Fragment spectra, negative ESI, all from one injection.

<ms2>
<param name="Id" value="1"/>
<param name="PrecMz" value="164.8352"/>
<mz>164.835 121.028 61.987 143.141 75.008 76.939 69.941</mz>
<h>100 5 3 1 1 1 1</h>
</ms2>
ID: Not annotated. It comes off at 0.3 min. Collision energy 30.

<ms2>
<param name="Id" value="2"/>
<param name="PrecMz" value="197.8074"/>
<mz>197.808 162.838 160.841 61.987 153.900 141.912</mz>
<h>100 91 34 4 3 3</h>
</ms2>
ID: Unassigned. It comes off at 0.6 min. Collision energy 30.

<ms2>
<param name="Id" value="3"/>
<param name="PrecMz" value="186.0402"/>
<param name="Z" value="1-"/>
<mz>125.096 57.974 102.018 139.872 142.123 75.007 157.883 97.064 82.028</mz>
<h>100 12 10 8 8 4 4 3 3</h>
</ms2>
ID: Unknown. It comes off at 1.2 min. Collision energy 30.

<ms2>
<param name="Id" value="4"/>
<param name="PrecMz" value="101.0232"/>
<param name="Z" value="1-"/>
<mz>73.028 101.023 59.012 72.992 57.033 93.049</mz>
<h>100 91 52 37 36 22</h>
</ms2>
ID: The ion is C4H5O3-. Estimated probability 0.92. It comes off at 1.3 min. Collision energy 30.
Assigned peaks: 57.033 = C3H5O- loss of CO2; 59.012 = C2H3O2- loss of C2H2O; 72.992 = C2HO3- loss of C2H4; 73.028 = C3H5O2- loss of CO; 101.023 = C4H5O3- (precursor)

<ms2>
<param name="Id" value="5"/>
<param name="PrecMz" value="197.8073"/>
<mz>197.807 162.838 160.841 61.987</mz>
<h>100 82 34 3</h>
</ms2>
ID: No annotation. It comes off at 0.9 min. Collision energy 30.

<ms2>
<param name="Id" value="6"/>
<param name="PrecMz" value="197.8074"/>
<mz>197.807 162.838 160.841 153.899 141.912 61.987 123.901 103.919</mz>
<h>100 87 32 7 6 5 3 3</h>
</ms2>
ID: Unknown. It comes off at 0.2 min. Collision energy 30.

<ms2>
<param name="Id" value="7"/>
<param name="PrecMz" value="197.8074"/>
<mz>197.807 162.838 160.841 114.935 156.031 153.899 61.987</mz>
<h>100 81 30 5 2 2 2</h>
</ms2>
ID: No annotation. It comes off at 0.8 min. Collision energy 30.

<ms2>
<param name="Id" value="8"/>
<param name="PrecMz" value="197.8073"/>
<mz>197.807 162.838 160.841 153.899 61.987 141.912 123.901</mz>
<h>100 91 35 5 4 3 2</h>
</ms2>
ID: Unassigned. It comes off at 0.4 min. Collision energy 30.

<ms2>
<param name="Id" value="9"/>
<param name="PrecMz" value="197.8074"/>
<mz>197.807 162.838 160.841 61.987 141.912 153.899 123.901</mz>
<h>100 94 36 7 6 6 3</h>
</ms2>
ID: Unassigned. It comes off at 0.3 min. Collision energy 30.

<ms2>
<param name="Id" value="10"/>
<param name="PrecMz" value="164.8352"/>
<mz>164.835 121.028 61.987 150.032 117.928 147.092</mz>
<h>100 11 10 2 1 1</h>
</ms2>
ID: No confident match or formula. It comes off at 0.6 min. Collision energy 30.

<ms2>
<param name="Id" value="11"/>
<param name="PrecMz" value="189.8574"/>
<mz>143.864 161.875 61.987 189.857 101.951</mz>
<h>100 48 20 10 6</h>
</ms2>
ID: No annotation. It comes off at 0.7 min. Collision energy 30.

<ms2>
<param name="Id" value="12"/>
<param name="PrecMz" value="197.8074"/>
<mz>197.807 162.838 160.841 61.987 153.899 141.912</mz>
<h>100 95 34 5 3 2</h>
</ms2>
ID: No annotation. It comes off at 0.6 min. Collision energy 30.

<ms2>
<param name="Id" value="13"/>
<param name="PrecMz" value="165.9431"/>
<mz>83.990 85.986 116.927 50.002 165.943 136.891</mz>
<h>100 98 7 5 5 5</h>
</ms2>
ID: Unknown. It comes off at 0.8 min. Collision energy 30.

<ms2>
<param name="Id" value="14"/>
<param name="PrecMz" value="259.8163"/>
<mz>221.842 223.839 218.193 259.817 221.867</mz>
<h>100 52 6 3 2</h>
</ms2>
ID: No annotation. It comes off at 0.7 min. Collision energy 30.

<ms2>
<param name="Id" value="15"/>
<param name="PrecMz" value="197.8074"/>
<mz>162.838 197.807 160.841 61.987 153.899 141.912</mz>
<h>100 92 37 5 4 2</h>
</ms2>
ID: No annotation. It comes off at 0.7 min. Collision energy 30.

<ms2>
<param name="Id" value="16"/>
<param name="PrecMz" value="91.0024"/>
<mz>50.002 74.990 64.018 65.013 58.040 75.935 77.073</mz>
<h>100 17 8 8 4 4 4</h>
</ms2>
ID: No annotation. It comes off at 0.9 min. Collision energy 30.

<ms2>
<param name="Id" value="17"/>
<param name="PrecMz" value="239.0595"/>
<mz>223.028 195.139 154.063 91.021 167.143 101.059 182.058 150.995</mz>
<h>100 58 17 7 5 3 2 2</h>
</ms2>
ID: Unknown. It comes off at 1.0 min. Collision energy 30.

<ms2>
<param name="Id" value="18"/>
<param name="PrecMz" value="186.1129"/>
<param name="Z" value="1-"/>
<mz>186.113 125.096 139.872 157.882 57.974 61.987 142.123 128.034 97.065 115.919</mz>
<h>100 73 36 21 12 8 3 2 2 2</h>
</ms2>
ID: The ion is C9H16NO3-. Estimated probability 1.00. It comes off at 0.2 min. Collision energy 30.
Assigned peaks: 125.096 = C8H13O- loss of CH3NO2; 142.123 = C8H16NO- loss of CO2; 186.113 = C9H16NO3- (precursor)

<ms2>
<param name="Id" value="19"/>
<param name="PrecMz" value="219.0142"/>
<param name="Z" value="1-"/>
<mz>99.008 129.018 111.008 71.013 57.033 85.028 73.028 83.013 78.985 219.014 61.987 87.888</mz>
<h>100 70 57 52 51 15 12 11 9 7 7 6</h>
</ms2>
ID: The ion is C7H7O8-. Estimated probability 0.99. It comes off at 1.3 min. Collision energy 30.
Assigned peaks: 57.033 = C3H5O-; 71.013 = C3H3O2-; 73.028 = C3H5O2-; 83.013 = C4H3O2-; 85.028 = C4H5O2-; 99.008 = C4H3O3-; 111.008 = C5H3O3-; 129.018 = C5H5O4- loss of C2H2O4; 219.014 = C7H7O8- (precursor)

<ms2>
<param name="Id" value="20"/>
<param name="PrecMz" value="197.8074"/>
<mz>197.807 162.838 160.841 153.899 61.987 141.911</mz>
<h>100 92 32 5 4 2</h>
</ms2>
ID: No annotation. It comes off at 0.7 min. Collision energy 30.

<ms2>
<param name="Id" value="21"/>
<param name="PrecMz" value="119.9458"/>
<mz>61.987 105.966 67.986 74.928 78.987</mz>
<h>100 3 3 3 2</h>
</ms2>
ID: No confident match or formula. It comes off at 0.9 min. Collision energy 30.

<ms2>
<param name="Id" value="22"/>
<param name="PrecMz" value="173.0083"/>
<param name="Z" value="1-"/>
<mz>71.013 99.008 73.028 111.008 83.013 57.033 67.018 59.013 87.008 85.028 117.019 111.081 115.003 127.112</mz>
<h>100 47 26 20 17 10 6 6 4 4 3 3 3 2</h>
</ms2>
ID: The ion is C6H5O6-. Estimated probability 0.91. It comes off at 1.3 min. Collision energy 30.
Assigned peaks: 57.033 = C3H5O-; 59.013 = C2H3O2-; 67.018 = C4H3O-; 71.013 = C3H3O2-; 73.028 = C3H5O2- loss of C3O4; 83.013 = C4H3O2- loss of C2H2O4; 99.008 = C4H3O3- loss of C2H2O3; 111.008 = C5H3O3- loss of CH2O3

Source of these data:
Source: Arabidopsis thaliana
MS platform: Thermo Q Exactive HF hybrid Orbitrap
Preparation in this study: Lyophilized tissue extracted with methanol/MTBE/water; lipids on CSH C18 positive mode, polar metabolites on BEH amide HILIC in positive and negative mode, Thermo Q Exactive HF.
Material: plant tissue
Method: HILIC amide, negative mode
Title: Arabidopsis Nit1 knockout metabolomics
Repository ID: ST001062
